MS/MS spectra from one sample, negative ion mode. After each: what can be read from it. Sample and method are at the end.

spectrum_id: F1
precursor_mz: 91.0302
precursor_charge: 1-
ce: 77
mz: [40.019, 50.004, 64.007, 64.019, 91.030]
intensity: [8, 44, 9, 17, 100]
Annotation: Likely formula C5H4N2 ([M-H]-, ion C5H3N2-). Observed at 3 s.
Peaks: 91.030 = C5H3N2- precursor; 64.019 = C4H2N- (HCN lost); 64.007 = C3N2-•; 50.004 = C3N- (C2H3N lost)
Ranked candidates for C5H4N2 [M-H]-: Pyrrole-2-carbonitrile, N#Cc1ccc[nH]1: 0.08; 1H-pyrrole-3-carbonitrile, N#Cc1cc[nH]c1: 0.06; other: 0.86

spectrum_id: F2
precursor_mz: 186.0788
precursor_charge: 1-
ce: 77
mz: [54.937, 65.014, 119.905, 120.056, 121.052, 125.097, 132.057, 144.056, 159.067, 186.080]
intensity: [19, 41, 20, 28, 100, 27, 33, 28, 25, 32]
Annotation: Likely formula C9H9N5 ([M-H]-, ion C9H8N5-). Observed at 4 s.
Peaks: 186.080 = C9H8N5- precursor; 159.067 = C8H7N4- (HCN lost); 144.056 = C8H6N3- (CH2N2 lost); 132.057 = C7H6N3- (C2H2N2 lost); 121.052 = C5H5N4- (C4H3N lost); 120.056 = C6H6N3- (C3H2N2 lost); 65.014 = C3HN2-

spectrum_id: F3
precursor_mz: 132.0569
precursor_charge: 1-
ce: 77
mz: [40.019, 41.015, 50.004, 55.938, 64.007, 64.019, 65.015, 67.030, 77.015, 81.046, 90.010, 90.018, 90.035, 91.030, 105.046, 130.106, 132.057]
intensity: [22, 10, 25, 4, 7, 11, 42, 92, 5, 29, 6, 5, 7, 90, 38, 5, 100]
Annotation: Composition C7H6N3-; not identified further. Possibly an in-source product of F2. Observed at 4 s.
Peaks: 132.057 = C7H6N3- precursor; 105.046 = C6H5N2- (HCN lost); 91.030 = C5H3N2- (C2H3N lost); 90.035 = C6H4N- (CH2N2 lost); 90.010 = C4N3- (C3H6 lost); 77.015 = C4HN2- (C3H5N lost); 67.030 = C3H3N2- (C4H3N lost); 65.015 = C3HN2- (C4H5N lost); 64.019 = C4H2N- (C3H4N2 lost); 50.004 = C3N- (C4H6N2 lost); 40.019 = C2H2N- (C5H4N2 lost)

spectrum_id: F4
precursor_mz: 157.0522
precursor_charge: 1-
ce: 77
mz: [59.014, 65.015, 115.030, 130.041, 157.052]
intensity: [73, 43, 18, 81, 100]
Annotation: Likely formula C8H6N4 ([M-H]-, ion C8H5N4-). Observed at 4 s.
Peaks: 157.052 = C8H5N4- precursor; 130.041 = C7H4N3- (HCN lost); 65.015 = C3HN2- (C5H4N2 lost)
Ranked candidates for C8H6N4 [M-H]-: [3-(cyanoamino)phenyl]cyanamide, N#CNc1cccc(NC#N)c1: 0.03; [2-(cyanoamino)phenyl]cyanamide, N#CNc1ccccc1NC#N: 0.03; quinoxaline-2,3-diimine, N=C1N=c2ccccc2=NC1=N: 0.03; [4-(cyanoamino)phenyl]cyanamide, N#CNc1ccc(NC#N)cc1: 0.03; other: 0.88

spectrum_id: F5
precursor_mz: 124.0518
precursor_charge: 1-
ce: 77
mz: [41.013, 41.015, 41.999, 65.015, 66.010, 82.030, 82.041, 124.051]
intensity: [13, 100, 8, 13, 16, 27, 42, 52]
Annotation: Composition C5H6N3O-; not identified further. Observed at 3 s.
Peaks: 124.051 = C5H6N3O- precursor; 82.041 = C3H4N3- (C2H2O lost); 82.030 = C4H4NO- (CH2N2 lost); 65.015 = C3HN2- (C2H5NO lost); 41.999 = CNO- (C4H6N2 lost)

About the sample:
Source: Escherichia coli
Acquired on: Thermo Orbitrap Exploris 240
Sample metadata: material: bacterial cell pellet; time: 4 h; dose: 4x MIC; strain: clinical isolate
Project: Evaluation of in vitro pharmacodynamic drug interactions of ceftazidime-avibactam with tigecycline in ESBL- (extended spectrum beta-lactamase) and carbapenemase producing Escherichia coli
